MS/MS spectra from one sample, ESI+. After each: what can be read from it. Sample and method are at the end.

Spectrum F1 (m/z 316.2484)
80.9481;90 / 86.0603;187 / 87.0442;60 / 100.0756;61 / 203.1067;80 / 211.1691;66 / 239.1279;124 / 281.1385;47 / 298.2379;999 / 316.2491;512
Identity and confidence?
Composition C17H34NO4+; not identified further. Estimated probability 0.99. Observed at 5.7 min.
Peak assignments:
- 86.0603 = C4H8NO+
- 87.0442 = C4H7O2+
- 100.0756 = C5H10NO+
- 211.1691 = C13H23O2+
- 298.2379 = C17H32NO3+ (loss of H2O)
- 316.2491 = C17H34NO4+ (precursor)

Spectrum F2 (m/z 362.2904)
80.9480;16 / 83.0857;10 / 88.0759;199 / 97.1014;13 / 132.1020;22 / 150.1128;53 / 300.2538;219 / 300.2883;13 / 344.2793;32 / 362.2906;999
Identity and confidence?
Composition C19H40NO5+; not identified further. Estimated probability 0.96. Observed at 5.7 min.
Peak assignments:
- 83.0857 = C6H11+
- 88.0759 = C4H10NO+
- 97.1014 = C7H13+
- 132.1020 = C6H14NO2+
- 150.1128 = C6H16NO3+
- 300.2538 = C17H34NO3+ (loss of C2H6O2)
- 344.2793 = C19H38NO4+ (loss of H2O)
- 362.2906 = C19H40NO5+ (precursor)

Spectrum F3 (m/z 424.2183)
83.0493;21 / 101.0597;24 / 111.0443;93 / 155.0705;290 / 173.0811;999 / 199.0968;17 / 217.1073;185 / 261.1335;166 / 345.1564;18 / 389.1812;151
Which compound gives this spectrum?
C18H34NO10+; most likely C18H30O10 as [M+NH4]+. No structure assigned. Likely class: Carboxylic acids and derivatives. Estimated probability 1.00. Observed at 5.8 min.
Structure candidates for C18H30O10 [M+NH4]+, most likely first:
- O=C(O)CCCCC(=O)OCCOCCOCCOC(=O)CCCCC(=O)O (0.30)
- O=C(CCCCC(=O)OCCOC(=O)CCCCC(=O)OCCO)OCCO (0.05)
- O=C(O)CCCCC(=O)OCCOCCOC(=O)CCCCC(=O)OCCO (in silico) (0.03)
- not listed (0.62)
Peak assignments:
- 111.0443 = C6H7O2+
- 155.0705 = C8H11O3+
- 173.0811 = C8H13O4+
- 217.1073 = C10H17O5+
- 261.1335 = C12H21O6+
- 389.1812 = C18H29O9+ (loss of H2O + NH3)

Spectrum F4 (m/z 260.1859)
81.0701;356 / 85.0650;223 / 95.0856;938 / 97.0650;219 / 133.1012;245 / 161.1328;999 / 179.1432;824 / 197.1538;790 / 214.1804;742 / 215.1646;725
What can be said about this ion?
Composition C13H26NO4+; not identified further. Estimated probability 0.99. Observed at 5.8 min.
Peak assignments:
- 81.0701 = C6H9+
- 85.0650 = C5H9O+
- 95.0856 = C7H11+
- 97.0650 = C6H9O+
- 133.1012 = C10H13+
- 161.1328 = C12H17+ (loss of CH9NO4)
- 179.1432 = C12H19O+ (loss of CH7NO3)
- 197.1538 = C12H21O2+ (loss of CH5NO2)
- 214.1804 = C12H24NO2+ (loss of CH2O2)
- 215.1646 = C12H23O3+ (loss of CH3NO)

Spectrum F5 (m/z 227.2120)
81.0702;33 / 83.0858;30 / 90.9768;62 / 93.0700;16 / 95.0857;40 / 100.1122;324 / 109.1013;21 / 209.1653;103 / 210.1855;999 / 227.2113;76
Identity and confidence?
C13H27N2O+; most likely C13H26N2O as [M+H]+. No structure assigned. Estimated probability 0.79. Observed at 5.8 min.
Peak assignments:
- 100.1122 = C6H14N+
- 210.1855 = C13H24NO+ (loss of NH3)
- 227.2113 = C13H27N2O+ (precursor)

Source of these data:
Source given for the study: Ocean Environmental Samples
Acquired on: Q Exactive
Study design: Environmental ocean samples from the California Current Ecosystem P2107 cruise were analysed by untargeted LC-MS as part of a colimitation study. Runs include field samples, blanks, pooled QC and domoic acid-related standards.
Sample: method: Q Exactive
Dataset: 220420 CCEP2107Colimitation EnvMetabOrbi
Keywords: Ocean
MassIVE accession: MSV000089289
